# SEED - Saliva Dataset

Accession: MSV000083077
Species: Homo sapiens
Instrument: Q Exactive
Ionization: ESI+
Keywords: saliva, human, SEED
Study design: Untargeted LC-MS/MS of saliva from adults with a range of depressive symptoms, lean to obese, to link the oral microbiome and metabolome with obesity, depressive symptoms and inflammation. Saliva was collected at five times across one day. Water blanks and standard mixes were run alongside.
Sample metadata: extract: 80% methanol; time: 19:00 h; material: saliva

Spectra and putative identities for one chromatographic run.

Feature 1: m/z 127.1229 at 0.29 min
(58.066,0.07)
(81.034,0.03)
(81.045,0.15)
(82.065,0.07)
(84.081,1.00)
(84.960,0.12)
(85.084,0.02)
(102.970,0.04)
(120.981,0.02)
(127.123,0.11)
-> Ion formula C7H15N2+; adduct and structure open.
Peak assignments: 58.066 = C3H8N+ loss of C4H7N; 82.065 = C5H8N+ loss of C2H7N; 84.081 = C5H10N+ loss of C2H5N; 127.123 = C7H15N2+ precursor

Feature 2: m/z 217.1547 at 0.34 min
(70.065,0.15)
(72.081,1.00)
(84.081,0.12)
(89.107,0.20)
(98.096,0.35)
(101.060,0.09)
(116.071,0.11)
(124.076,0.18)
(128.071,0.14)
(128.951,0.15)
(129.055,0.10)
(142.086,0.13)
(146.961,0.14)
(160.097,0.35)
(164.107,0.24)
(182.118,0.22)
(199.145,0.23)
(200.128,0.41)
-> Ion C10H21N2O3+, likely [M+H]+ of C10H20N2O3; structure open.
Peak assignments: 70.065 = C4H8N+ loss of C6H13NO3; 72.081 = C4H10N+ loss of C6H11NO3; 84.081 = C5H10N+ loss of C5H11NO3; 89.107 = C4H13N2+ loss of C6H8O3; 98.096 = C6H12N+ loss of C4H9NO3; 101.060 = C5H9O2+ loss of C5H12N2O; 116.071 = C5H10NO2+ loss of C5H11NO; 124.076 = C7H10NO+ loss of C3H11NO2; 128.071 = C6H10NO2+ loss of C4H11NO; 129.055 = C6H9O3+ loss of C4H12N2; 142.086 = C7H12NO2+ loss of C3H9NO; 160.097 = C7H14NO3+ loss of C3H7N; 164.107 = C10H14NO+ loss of 2 H2O + NH3; 182.118 = C10H16NO2+ loss of H2O + NH3; 199.145 = C10H19N2O2+ loss of H2O; 200.128 = C10H18NO3+ loss of NH3
Possible structures for C10H20N2O3 [M+H]+ (probability): CC(=O)CC(O)CC(=O)NCCCCN (in silico), p=0.18; 5-(4-aminobutylamino)-3-methyl-5-oxopentanoic acid, CC(CC(=O)O)CC(=O)NCCCCN, p=0.05; not listed, p=0.77

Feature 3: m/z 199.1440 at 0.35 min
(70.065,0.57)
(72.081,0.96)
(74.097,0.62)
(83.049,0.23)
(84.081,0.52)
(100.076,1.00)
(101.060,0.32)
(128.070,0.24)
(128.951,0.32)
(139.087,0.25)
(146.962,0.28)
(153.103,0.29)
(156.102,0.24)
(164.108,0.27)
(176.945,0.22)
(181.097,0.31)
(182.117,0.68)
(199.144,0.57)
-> Ion formula C10H19N2O2+; adduct and structure open.
Peak assignments: 70.065 = C4H8N+ loss of C6H11NO2; 72.081 = C4H10N+ loss of C6H9NO2; 74.097 = C4H12N+ loss of C6H7NO2; 83.049 = C5H7O+ loss of C5H12N2O; 84.081 = C5H10N+ loss of C5H9NO2; 100.076 = C5H10NO+ loss of C5H9NO; 101.060 = C5H9O2+ loss of C5H10N2; 128.070 = C6H10NO2+ loss of C4H9N; 139.087 = C7H11N2O+ loss of C3H8O; 153.103 = C8H13N2O+ loss of C2H6O; 156.102 = C8H14NO2+ loss of C2H5N; 164.108 = C10H14NO+ loss of H2O + NH3; 182.117 = C10H16NO2+ loss of NH3; 199.144 = C10H19N2O2+ precursor

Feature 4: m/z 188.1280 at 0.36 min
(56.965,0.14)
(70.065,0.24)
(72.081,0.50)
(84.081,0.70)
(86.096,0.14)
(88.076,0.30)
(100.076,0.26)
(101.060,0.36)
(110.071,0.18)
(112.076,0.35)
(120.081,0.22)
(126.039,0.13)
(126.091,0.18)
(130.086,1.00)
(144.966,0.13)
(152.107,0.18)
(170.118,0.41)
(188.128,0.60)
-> Ion C9H18NO3+, likely [M+H]+ of C9H17NO3; structure open.
Peak assignments: 70.065 = C4H8N+ loss of C5H10O3; 72.081 = C4H10N+ loss of C5H8O3; 84.081 = C5H10N+ loss of C4H8O3; 86.096 = C5H12N+ loss of C4H6O3; 88.076 = C4H10NO+ loss of C5H8O2; 100.076 = C5H10NO+ loss of C4H8O2; 101.060 = C5H9O2+ loss of C4H9NO; 112.076 = C6H10NO+ loss of C3H8O2; 120.081 = C8H10N+ loss of CH8O3; 126.091 = C7H12NO+ loss of C2H6O2; 130.086 = C6H12NO2+ loss of C3H6O; 152.107 = C9H14NO+ loss of 2 H2O; 170.118 = C9H16NO2+ loss of H2O; 188.128 = C9H18NO3+ precursor

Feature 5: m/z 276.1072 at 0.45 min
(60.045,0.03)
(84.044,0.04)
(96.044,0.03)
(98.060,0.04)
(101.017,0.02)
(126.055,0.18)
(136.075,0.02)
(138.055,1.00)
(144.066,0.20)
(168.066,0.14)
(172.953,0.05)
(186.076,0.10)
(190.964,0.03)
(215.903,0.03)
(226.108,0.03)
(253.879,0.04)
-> Ion formula C11H18NO7+; adduct and structure open.
Peak assignments: 84.044 = C4H6NO+ loss of C7H12O6; 98.060 = C5H8NO+ loss of C6H10O6; 126.055 = C6H8NO2+ loss of C5H10O5; 138.055 = C7H8NO2+ loss of C4H10O5; 144.066 = C6H10NO3+ loss of C5H8O4; 168.066 = C8H10NO3+ loss of C3H8O4; 186.076 = C8H12NO4+ loss of C3H6O3

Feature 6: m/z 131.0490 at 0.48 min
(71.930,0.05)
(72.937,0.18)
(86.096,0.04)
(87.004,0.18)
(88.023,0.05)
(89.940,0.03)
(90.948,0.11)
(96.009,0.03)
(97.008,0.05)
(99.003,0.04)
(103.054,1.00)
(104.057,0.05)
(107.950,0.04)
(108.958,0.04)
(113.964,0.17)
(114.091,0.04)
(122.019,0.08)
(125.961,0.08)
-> Ion formula C9H7O+; adduct and structure open.
Peak assignments: 103.054 = C8H7+ loss of CO
Possible structures (probability): Cinnamic acid, O=C(O)C=Cc1ccccc1 as [M+H-H2O]+, p=0.22; Indenone, O=C1C=Cc2ccccc21 as [M+H]+, p=0.04; not listed, p=0.74

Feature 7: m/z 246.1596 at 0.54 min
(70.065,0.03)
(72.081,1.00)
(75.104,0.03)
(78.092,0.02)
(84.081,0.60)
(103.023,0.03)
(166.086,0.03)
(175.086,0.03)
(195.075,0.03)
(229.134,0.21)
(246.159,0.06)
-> Ion C14H20N3O+, likely [M+H]+ of C14H19N3O; structure open.
Peak assignments: 72.081 = C4H10N+ loss of C10H10N2O; 84.081 = C5H10N+ loss of C9H10N2O; 229.134 = C14H17N2O+ loss of NH3; 246.159 = C14H20N3O+ precursor

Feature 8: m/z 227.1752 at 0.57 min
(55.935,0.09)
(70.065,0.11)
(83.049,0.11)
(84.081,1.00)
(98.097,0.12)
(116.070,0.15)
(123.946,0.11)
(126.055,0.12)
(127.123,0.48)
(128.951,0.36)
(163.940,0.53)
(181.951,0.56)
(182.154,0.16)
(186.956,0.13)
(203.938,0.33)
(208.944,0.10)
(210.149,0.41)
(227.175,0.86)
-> Ion formula C12H23N2O2+; adduct and structure open.
Peak assignments: 70.065 = C4H8N+ loss of C8H15NO2; 83.049 = C5H7O+ loss of C7H16N2O; 84.081 = C5H10N+ loss of C7H13NO2; 98.097 = C6H12N+ loss of C6H11NO2; 116.070 = C5H10NO2+ loss of C7H13N; 126.055 = C6H8NO2+ loss of C6H15N; 127.123 = C7H15N2+ loss of C5H8O2; 182.154 = C11H20NO+ loss of CH3NO; 210.149 = C12H20NO2+ loss of NH3; 227.175 = C12H23N2O2+ precursor

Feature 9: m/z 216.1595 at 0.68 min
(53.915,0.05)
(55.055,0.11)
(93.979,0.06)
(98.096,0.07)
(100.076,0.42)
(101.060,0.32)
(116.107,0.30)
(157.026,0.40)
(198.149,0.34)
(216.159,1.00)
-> Ion C11H22NO3+, likely [M+H]+ of C11H21NO3; structure open.
Peak assignments: 55.055 = C4H7+ loss of C7H15NO3; 98.096 = C6H12N+ loss of C5H10O3; 100.076 = C5H10NO+ loss of C6H12O2; 101.060 = C5H9O2+ loss of C6H13NO; 116.107 = C6H14NO+ loss of C5H8O2; 198.149 = C11H20NO2+ loss of H2O; 216.159 = C11H22NO3+ precursor

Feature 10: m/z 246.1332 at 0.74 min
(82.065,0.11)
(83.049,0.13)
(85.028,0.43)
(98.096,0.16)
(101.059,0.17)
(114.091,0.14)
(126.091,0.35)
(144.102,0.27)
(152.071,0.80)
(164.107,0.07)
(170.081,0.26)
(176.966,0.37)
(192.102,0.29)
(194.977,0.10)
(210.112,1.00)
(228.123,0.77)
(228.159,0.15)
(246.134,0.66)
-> Fragments are those of a acylcarnitine. Mass fits CAR 4:1;O, C11H19NO5, as [M+H]+.
Peak assignments: 82.065 = C5H8N+ loss of C6H12O5; 83.049 = C5H7O+ loss of C6H13NO4; 85.028 = C4H5O2+ loss of C7H15NO3; 98.096 = C6H12N+ loss of C5H8O5; 101.059 = C5H9O2+ loss of C6H11NO3; 114.091 = C6H12NO+ loss of C5H8O4; 126.091 = C7H12NO+ loss of C4H8O4; 144.102 = C7H14NO2+ loss of C4H6O3; 152.071 = C8H10NO2+ loss of C3H10O3; 164.107 = C10H14NO+ loss of CH6O4; 170.081 = C8H12NO3+ loss of C3H8O2; 192.102 = C11H14NO2+ loss of 3 H2O; 210.112 = C11H16NO3+ loss of 2 H2O; 228.123 = C11H18NO4+ loss of H2O; 246.134 = C11H20NO5+ precursor

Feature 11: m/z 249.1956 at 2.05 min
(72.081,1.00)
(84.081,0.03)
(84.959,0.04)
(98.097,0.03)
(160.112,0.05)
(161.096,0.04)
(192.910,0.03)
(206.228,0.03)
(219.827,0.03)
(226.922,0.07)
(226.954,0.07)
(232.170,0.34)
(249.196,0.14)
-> Ion C15H25N2O+, likely [M+H]+ of C15H24N2O; structure open.
Peak assignments: 72.081 = C4H10N+ loss of C11H15NO; 160.112 = C11H14N+ loss of C4H11NO; 161.096 = C11H13O+ loss of C4H12N2; 232.170 = C15H22NO+ loss of NH3; 249.196 = C15H25N2O+ precursor
Possible structures for C15H24N2O [M+H]+ (probability): NCCCCNC(=O)CCCCc1ccccc1 (in silico), p=0.07; CC(C)c1ccc(CC(=O)NCCCCN)cc1 (in silico), p=0.04; not listed, p=0.89

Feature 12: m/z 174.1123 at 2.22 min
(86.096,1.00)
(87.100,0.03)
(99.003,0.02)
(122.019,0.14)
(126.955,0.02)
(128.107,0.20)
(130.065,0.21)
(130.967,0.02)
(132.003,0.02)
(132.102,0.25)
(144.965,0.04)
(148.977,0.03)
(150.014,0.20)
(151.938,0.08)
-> Ion C8H16NO3+, likely [M+H]+ of C8H15NO3; structure open. Class: Carboxylic acids and derivatives.
Peak assignments: 86.096 = C5H12N+ loss of C3H4O3; 128.107 = C7H14NO+ loss of CH2O2; 132.102 = C6H14NO2+ loss of C2H2O
Possible structures for C8H15NO3 [M+H]+ (probability): N-acetyl-l-leucine, CC(=O)NC(CC(C)C)C(=O)O, p=0.19; N-Acetyl-allo-isoleucine, CCC(C)C(NC(C)=O)C(=O)O, p=0.12; N-acetyl-d-norleucine, CCCCC(NC(C)=O)C(=O)O, p=0.10; not listed, p=0.59

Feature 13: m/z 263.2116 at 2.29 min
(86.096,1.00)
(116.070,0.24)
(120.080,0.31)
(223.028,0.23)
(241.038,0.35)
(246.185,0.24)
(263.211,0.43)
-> Ion formula C16H27N2O+; adduct and structure open.
Peak assignments: 86.096 = C5H12N+ loss of C11H15NO; 120.080 = C8H10N+ loss of C8H17NO; 246.185 = C16H24NO+ loss of NH3; 263.211 = C16H27N2O+ precursor

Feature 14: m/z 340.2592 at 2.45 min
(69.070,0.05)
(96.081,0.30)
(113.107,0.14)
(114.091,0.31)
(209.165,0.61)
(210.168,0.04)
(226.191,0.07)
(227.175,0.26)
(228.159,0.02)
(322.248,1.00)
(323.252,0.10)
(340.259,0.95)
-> Ion formula C18H34N3O3+; adduct and structure open.
Peak assignments: 69.070 = C5H9+; 96.081 = C6H10N+; 113.107 = C6H13N2+; 114.091 = C6H12NO+; 209.165 = C12H21N2O+ loss of C6H13NO2; 226.191 = C12H24N3O+ loss of C6H10O2; 227.175 = C12H23N2O2+ loss of C6H11NO; 322.248 = C18H32N3O2+ loss of H2O; 340.259 = C18H34N3O3+ precursor

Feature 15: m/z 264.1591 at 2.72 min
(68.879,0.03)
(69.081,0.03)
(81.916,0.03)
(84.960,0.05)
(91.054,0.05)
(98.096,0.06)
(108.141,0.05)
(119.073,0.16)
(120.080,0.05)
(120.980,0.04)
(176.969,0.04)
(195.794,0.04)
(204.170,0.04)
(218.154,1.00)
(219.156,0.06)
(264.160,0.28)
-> Ion C15H22NO3+, likely [M+H]+ of C15H21NO3; structure open.
Peak assignments: 91.054 = C7H7+ loss of C8H15NO3; 98.096 = C6H12N+ loss of C9H10O3; 119.073 = C8H9N+•; 120.080 = C8H10N+ loss of C7H12O3; 218.154 = C14H20NO+ loss of CH2O2; 264.160 = C15H22NO3+ precursor

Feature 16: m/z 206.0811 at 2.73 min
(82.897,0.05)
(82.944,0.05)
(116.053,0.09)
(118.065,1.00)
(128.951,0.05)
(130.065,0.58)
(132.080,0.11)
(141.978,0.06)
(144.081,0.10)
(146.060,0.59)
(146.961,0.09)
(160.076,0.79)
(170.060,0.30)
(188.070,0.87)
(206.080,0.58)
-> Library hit: Indolelactic acid; C11H11NO3; [M+H]+; O=C(O)C(O)Cc1c[nH]c2ccccc12.
Peak assignments: 118.065 = C8H8N+ from *c1c[nH]c2ccccc12; 130.065 = C9H8N+ indolylmethyl (quinolinium); 132.080 = C9H10N+ from *Cc1c[nH]c2ccccc12; 144.081 = C10H10N+ loss of CH2O3; 146.060 = C9H8NO+ loss of C2H4O2; 160.076 = C10H10NO+ loss of CH2O2; 170.060 = C11H8NO+ loss of 2 H2O; 188.070 = C11H10NO2+ loss of H2O; 206.080 = C11H12NO3+ precursor

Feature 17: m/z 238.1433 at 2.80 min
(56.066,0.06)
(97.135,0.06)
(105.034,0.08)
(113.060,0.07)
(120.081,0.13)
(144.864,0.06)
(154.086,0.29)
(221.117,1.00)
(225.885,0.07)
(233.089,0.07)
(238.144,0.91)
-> Ion formula C13H20NO3+; adduct and structure open.
Peak assignments: 105.034 = C7H5O+ loss of C6H15NO2; 113.060 = C6H9O2+ loss of C7H11NO; 120.081 = C8H10N+ loss of C5H10O3; 154.086 = C8H12NO2+ loss of C5H8O; 221.117 = C13H17O3+ loss of NH3; 238.144 = C13H20NO3+ precursor

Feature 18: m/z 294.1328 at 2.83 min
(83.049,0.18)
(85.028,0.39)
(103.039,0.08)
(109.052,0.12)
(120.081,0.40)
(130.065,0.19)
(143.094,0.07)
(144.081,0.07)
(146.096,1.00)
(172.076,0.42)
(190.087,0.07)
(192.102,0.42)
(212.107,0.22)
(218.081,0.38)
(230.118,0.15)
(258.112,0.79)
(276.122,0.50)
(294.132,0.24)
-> Ion C15H20NO5+, likely [M+H]+ of C15H19NO5; structure open.
Peak assignments: 83.049 = C5H7O+; 85.028 = C4H5O2+; 103.039 = C4H7O3+ loss of C11H13NO2; 109.052 = C6H7NO+•; 120.081 = C8H10N+ loss of C7H10O5; 130.065 = C9H8N+ loss of C6H12O5; 144.081 = C10H10N+ loss of C5H10O5; 146.096 = C10H12N+ loss of C5H8O5; 172.076 = C11H10NO+ loss of C4H10O4; 190.087 = C11H12NO2+ loss of C4H8O3; 192.102 = C11H14NO2+ loss of C4H6O3; 212.107 = C14H14NO+ loss of CH6O4; 218.081 = C12H12NO3+ loss of C3H8O2; 230.118 = C14H16NO2+ loss of CH2O2 + H2O; 258.112 = C15H16NO3+ loss of 2 H2O; 276.122 = C15H18NO4+ loss of H2O; 294.132 = C15H20NO5+ precursor

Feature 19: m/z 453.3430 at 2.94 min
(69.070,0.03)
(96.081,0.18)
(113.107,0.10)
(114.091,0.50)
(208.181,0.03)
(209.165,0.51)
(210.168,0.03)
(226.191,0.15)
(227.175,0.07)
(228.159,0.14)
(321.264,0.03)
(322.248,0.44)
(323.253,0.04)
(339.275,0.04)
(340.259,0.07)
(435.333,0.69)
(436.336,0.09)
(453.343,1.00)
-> Ion formula C24H45N4O4+; adduct and structure open.
Peak assignments: 69.070 = C5H9+; 96.081 = C6H10N+; 113.107 = C6H13N2+; 114.091 = C6H12NO+; 208.181 = C12H22N3+; 209.165 = C12H21N2O+; 226.191 = C12H24N3O+; 227.175 = C12H23N2O2+; 228.159 = C12H22NO3+; 321.264 = C18H33N4O+ loss of C6H12O3; 322.248 = C18H32N3O2+ loss of C6H13NO2; 339.275 = C18H35N4O2+ loss of C6H10O2; 340.259 = C18H34N3O3+ loss of C6H11NO; 435.333 = C24H43N4O3+ loss of H2O; 453.343 = C24H45N4O4+ precursor

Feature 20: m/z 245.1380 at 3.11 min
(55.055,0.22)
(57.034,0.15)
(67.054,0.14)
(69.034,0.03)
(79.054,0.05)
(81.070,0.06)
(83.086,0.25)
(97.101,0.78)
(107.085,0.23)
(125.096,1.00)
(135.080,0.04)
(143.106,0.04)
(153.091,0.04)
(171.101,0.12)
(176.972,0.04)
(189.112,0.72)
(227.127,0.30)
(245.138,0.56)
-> Ion formula C12H21O5+; adduct and structure open.
Peak assignments: 55.055 = C4H7+ loss of C8H14O5; 57.034 = C3H5O+ loss of C9H16O4; 67.054 = C5H7+ loss of C7H14O5; 79.054 = C6H7+ loss of C6H14O5; 81.070 = C6H9+ loss of C6H12O5; 83.086 = C6H11+ loss of C6H10O5; 97.101 = C7H13+ loss of C5H8O5; 107.085 = C8H11+ loss of C4H10O5; 125.096 = C8H13O+ loss of C4H8O4; 143.106 = C8H15O2+ loss of C4H6O3; 171.101 = C9H15O3+ loss of C3H6O2; 189.112 = C9H17O4+ loss of C3H4O; 227.127 = C12H19O4+ loss of H2O; 245.138 = C12H21O5+ precursor

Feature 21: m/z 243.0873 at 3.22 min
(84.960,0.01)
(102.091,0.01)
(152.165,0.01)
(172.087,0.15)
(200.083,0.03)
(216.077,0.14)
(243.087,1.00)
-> C12H10N4O2, seen as [M+H]+; assigned to lumichrome, Cc1cc2nc3[nH]c(=O)[nH]c(=O)c3nc2cc1C.
Peak assignments: 172.087 = C10H10N3+ loss of C2HNO2; 200.083 = C11H10N3O+ loss of HNCO; 216.077 = C11H10N3O2+ loss of HCN; 243.087 = C12H11N4O2+ precursor
Possible structures for C12H10N4O2 [M+H]+ (probability): lumichrome, Cc1cc2nc3[nH]c(=O)[nH]c(=O)c3nc2cc1C, p=0.93; not listed, p=0.07

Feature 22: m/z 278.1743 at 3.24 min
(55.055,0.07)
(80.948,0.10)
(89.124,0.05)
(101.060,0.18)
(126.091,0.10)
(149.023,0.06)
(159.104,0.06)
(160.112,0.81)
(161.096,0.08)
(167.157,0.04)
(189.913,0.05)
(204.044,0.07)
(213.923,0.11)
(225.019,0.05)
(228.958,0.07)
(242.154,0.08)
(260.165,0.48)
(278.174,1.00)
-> Ion C16H24NO3+, likely [M+H]+ of C16H23NO3; structure open.
Peak assignments: 55.055 = C4H7+; 101.060 = C5H9O2+ loss of C11H15NO; 126.091 = C7H12NO+ loss of C9H12O2; 149.023 = C8H5O3+ loss of C8H19N; 160.112 = C11H14N+ loss of C5H10O3; 161.096 = C11H13O+ loss of C5H11NO2; 242.154 = C16H20NO+ loss of 2 H2O; 260.165 = C16H22NO2+ loss of H2O; 278.174 = C16H24NO3+ precursor

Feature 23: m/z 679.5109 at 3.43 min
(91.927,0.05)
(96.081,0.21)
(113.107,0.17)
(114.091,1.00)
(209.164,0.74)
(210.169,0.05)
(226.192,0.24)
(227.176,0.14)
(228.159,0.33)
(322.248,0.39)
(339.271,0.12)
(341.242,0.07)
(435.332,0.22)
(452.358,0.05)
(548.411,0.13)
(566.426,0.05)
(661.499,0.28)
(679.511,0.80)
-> Ion formula C36H67N6O6+; adduct and structure open.
Peak assignments: 96.081 = C6H10N+; 113.107 = C6H13N2+; 114.091 = C6H12NO+; 209.164 = C12H21N2O+; 226.192 = C12H24N3O+; 227.176 = C12H23N2O2+; 228.159 = C12H22NO3+; 339.271 = C13H35N6O4+; 341.242 = C18H33N2O4+; 435.332 = C24H43N4O3+; 452.358 = C24H46N5O3+; 566.426 = C30H56N5O5+ loss of C6H11NO; 661.499 = C36H65N6O5+ loss of H2O; 679.511 = C36H67N6O6+ precursor

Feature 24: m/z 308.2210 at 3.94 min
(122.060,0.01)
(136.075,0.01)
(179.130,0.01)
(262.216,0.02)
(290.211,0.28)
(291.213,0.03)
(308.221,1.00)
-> Ion C18H30NO3+, likely [M+H]+ of C18H29NO3; structure open.
Peak assignments: 262.216 = C17H28NO+ loss of CH2O2; 290.211 = C18H28NO2+ loss of H2O; 308.221 = C18H30NO3+ precursor
Possible structures for C18H29NO3 [M+H]+ (probability): 1-hydroxy-12-(5-hydroxy-6-methylpyridin-2-yl)dodecan-6-one, Cc1nc(CCCCCCC(=O)CCCCCO)ccc1O, p=0.06; 12-(4-hydroxyanilino)dodecanoic acid, O=C(O)CCCCCCCCCCCNc1ccc(O)cc1, p=0.04; O=C(O)CC1(CN2CC3(CCCCC3)CC2=O)CCCCC1, p=0.03; not listed, p=0.87

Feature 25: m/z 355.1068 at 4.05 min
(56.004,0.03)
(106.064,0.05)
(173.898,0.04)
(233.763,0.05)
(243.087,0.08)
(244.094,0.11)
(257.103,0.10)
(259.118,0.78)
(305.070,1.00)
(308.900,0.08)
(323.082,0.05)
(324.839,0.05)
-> Ion C14H19N4O5S+, likely [M+H]+ of C14H18N4O5S; structure open.
Peak assignments: 106.064 = C7H8N+; 243.087 = C12H11N4O2+ loss of C2H8O3S; 244.094 = C12H12N4O2+•; 257.103 = C13H13N4O2+ loss of CH6O3S; 259.118 = C13H15N4O2+ loss of CH4O3S; 305.070 = C13H13N4O3S+ loss of CH6O2; 323.082 = C13H15N4O4S+ loss of CH4O

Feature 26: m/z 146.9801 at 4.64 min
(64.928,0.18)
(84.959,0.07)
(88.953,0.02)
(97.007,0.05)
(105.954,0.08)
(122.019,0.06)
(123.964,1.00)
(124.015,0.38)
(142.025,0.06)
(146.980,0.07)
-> Unassigned.

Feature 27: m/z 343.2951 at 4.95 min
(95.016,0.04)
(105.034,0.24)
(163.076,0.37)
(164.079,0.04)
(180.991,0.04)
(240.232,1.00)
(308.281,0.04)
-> Ion formula C19H39N2O3+; adduct and structure open.
Peak assignments: 105.034 = C7H5O+; 163.076 = C10H11O2+ loss of C9H28N2O; 240.232 = C15H30NO+ loss of C4H9NO2

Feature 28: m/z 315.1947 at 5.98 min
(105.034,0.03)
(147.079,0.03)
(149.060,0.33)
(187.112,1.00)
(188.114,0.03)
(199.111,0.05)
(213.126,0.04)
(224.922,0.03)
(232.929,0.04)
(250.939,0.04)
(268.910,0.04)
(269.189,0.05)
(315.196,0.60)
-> [M+H]+ of C20H26O3. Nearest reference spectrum 1,4a-dimethyl-9-oxo-7-propan-2-yl-3,4,10,10a-tetrahydro-2H-phenanthrene-1-carboxylic acid, C(C)(C)c1ccc2c(c1)C(=O)CC1C(C)(C(=O)O)CCCC21C; the fit is partial, so an isomer is as likely.
Peak assignments: 187.112 = C13H15O+ loss of C7H12O2; 199.111 = C14H15O+ loss of C6H12O2; 213.126 = C15H17O+ loss of C5H10O2; 269.189 = C19H25O+ loss of CH2O2; 315.196 = C20H27O3+ precursor

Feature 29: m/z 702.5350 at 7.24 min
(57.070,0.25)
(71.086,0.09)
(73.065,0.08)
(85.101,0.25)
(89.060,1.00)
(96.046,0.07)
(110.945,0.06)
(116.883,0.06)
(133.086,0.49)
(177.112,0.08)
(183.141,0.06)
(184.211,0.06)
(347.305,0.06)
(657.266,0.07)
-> Ion C35H76NO12+, likely [M+NH4]+ of C35H72O12; structure open.
Peak assignments: 57.070 = C4H9+; 71.086 = C5H11+; 73.065 = C4H9O+; 85.101 = C6H13+; 89.060 = C4H9O2+; 133.086 = C6H13O3+; 177.112 = C8H17O4+
Possible structures for C35H72O12 [M+NH4]+ (probability): CCCCCCCCCCCCCOCCOCCOCCOCCOCCOCCOCCOCCOCCOCCOCCO, p=0.30; CC(C)CCCCCCCCCCOCCOCCOCCOCCOCCOCCOCCOCCOCCOCCOCCO, p=0.08; not listed, p=0.62
